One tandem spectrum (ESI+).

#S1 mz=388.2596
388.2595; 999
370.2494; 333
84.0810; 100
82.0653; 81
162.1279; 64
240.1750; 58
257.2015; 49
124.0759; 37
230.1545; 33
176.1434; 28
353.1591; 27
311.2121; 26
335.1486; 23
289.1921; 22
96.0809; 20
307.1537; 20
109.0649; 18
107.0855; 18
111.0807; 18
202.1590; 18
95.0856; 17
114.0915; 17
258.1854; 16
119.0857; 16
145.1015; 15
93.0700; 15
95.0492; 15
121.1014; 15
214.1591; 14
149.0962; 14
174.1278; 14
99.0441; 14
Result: Composition C22H34N3O3+; not identified further. Confidence 0.99. Retention time: 5.7 min.
Peak assignments: 388.2595 C22H34N3O3+ precursor; 370.2494 C22H32N3O2+ loss of H2O; 311.2121 C20H27N2O+ loss of C2H7NO2; 289.1921 C17H25N2O2+ loss of C5H9NO; 258.1854 C17H24NO+; 257.2015 C17H25N2+; 240.1750 C17H22N+; 230.1545 C15H20NO+; 214.1591 C15H20N+; 202.1590 C14H20N+; 176.1434 C12H18N+; 174.1278 C12H16N+; 162.1279 C11H16N+; 149.0962 C10H13O+; 145.1015 C11H13+; 124.0759 C7H10NO+; 121.1014 C9H13+; 119.0857 C9H11+; 114.0915 C6H12NO+; 111.0807 C7H11O+; 109.0649 C7H9O+; 107.0855 C8H11+; 99.0441 C5H7O2+; 96.0809 C6H10N+; 95.0856 C7H11+; 95.0492 C6H7O+; 93.0700 C7H9+; 84.0810 C5H10N+; 82.0653 C5H8N+

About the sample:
Source given for the study: environmental samples
Instrument: Q Exactive
Study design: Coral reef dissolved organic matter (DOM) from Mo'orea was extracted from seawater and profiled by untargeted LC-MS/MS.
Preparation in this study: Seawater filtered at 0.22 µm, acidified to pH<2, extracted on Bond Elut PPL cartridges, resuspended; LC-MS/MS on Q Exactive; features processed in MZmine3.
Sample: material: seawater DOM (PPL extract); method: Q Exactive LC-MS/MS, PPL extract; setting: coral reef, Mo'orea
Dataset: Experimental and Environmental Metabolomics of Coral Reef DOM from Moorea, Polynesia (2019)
